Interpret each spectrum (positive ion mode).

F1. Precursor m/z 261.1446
>10%: 129.0659 [C5H9N2O2+], 132.1019 [C6H14NO2+], 197.1285 [C10H17N2O2+], 243.1341 [C11H19N2O4+]. <10%: 102.0550, 148.0605 [C5H10NO4+], 198.1319, 216.1232, 225.1235 [C11H17N2O3+], 242.1500.
Annotation: The ion is C11H21N2O5+. Observed at 36 s.

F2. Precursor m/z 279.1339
>10%: 116.0707 [C5H10NO2+], 136.0758 [C8H10NO+ tyrosine immonium], 279.1341 [C14H19N2O4+ precursor]. <10%: 114.0551 [C5H8NO2+], 132.0656, 137.0790, 147.0441 [C9H7O2+], 215.1392, 261.0872, 262.1075 [C14H16NO4+].
Annotation: tyrosyl-proline, C14H18N2O4, [M+H]+, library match (level 2). SMILES NC(Cc1ccc(O)cc1)C(=O)N1CCCC1C(=O)O. Observed at 37 s.

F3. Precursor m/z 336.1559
>10%: 120.0808, 189.0871 [C7H13N2O4+], 233.1291 [C13H17N2O2+]. <10%: 126.0914, 127.0867 [C6H11N2O+], 155.0816 [C7H11N2O2+], 190.0906, 261.1237 [C14H17N2O3+], 319.1658, 336.1573 [C16H22N3O5+ precursor].
Annotation: Ion C16H22N3O5+, likely [M+H]+ of C16H21N3O5; structure open. Observed at 40 s.
Ranked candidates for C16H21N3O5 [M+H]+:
- 0.11 NC(Cc1ccccc1)C(=O)N1CC(O)CC1C(=O)NCC(=O)O (in silico)
- 0.89 not listed

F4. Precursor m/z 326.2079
>10%: 116.0707 [C5H10NO2+], 183.1493 [C10H19N2O+], 211.1442 [C11H19N2O2+], 213.1235 [C10H17N2O3+]. <10%: 126.0550, 129.1023, 214.1272, 244.9514, 280.0818, 326.2073 [C16H28N3O4+ precursor].
Annotation: Ion C16H28N3O4+, likely [M+H]+ of C16H27N3O4; structure open. Observed at 40 s.
Ranked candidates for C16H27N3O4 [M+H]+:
- 0.47 Ile-Pro-Pro, CCC(C)C(N)C(=O)N1CCCC1C(=O)N1CCCC1C(=O)O
- 0.32 Leu-Pro-Pro, CC(C)CC(N)C(=O)N1CCCC1C(=O)N1CCCC1C(=O)O
- 0.21 not listed

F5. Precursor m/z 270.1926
>10%: 211.1443 [C11H19N2O2+], 253.1661 [C12H21N4O2+], 270.1927 [C12H24N5O2+ precursor]. <10%: 182.1653 [C10H20N3+], 183.1493 [C10H19N2O+], 210.1602 [C11H20N3O+], 212.1478, 224.0556, 228.9788, 254.1698.
Annotation: Ion C12H24N5O2+, likely [M+H]+ of C12H23N5O2; structure open. Likely class: Carboxylic acids and derivatives. Observed at 41 s.
Ranked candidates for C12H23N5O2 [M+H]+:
- 0.42 cyclo(L-Leu-Arg), CC(C)CC1NC(=O)C(CCCNC(=N)N)NC1=O
- 0.04 CCC(C)C1NC(=O)C(CCCNC(=N)N)NC1=O (in silico)
- 0.54 not listed

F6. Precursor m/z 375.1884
>10%: 129.0659 [C5H9N2O2+], 129.1023, 130.0500 [C5H8NO3+], 147.0765 [C5H11N2O3+], 148.0605 [C5H10NO4+], 183.1129 [C9H15N2O2+], 201.1234 [C9H17N2O3+], 215.1391 [C10H19N2O3+], 229.1186 [C10H17N2O4+], 375.1881 [C15H27N4O7+ precursor].
Annotation: Ion C15H27N4O7+, likely [M+H]+ of C15H26N4O7; structure open. Observed at 41 s.

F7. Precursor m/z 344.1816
>10%: 116.0706 [C5H10NO2+], 173.0922 [C7H13N2O3+], 183.1129 [C9H15N2O2+], 197.0921 [C9H13N2O3+], 199.1077 [C9H15N2O3+], 227.1028 [C10H15N2O4+], 229.1184 [C10H17N2O4+], 231.0976 [C9H15N2O5+], 344.1817 [C15H26N3O6+ precursor]. <10%: 247.1289 [C10H19N2O5+].
Annotation: Ion C15H26N3O6+, likely [M+H]+ of C15H25N3O6; structure open. Observed at 42 s.
Ranked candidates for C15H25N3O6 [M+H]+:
- 0.43 Pro-Glu-Val, CC(C)C(NC(=O)C(CCC(=O)O)NC(=O)C1CCCN1)C(=O)O
- 0.57 not listed

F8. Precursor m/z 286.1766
>10%: 116.0707 [C5H10NO2+], 128.0707 [C6H10NO2+], 130.0864 [C6H12NO2+], 143.1181 [C7H15N2O+], 173.0922 [C7H13N2O3+], 183.1493 [C10H19N2O+], 243.1342 [C11H19N2O4+], 286.1761 [C13H24N3O4+ precursor]. <10%: 211.1442 [C11H19N2O2+], 244.9511.
Annotation: Ion C13H24N3O4+, likely [M+H]+ of C13H23N3O4; structure open. Observed at 43 s.

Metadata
Sample origin: Streptomyces sp. YR375
Acquired on: Q Exactive
Preparation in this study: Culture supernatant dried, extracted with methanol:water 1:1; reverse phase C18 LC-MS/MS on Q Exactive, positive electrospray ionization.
Run details: method: C18 reverse phase, positive mode, Q Exactive; strain: Streptomyces sp. YR375; material: culture supernatant; medium: R2A; extract: methanol-water (1:1)
Title: Populus trees 153 microbial isolates
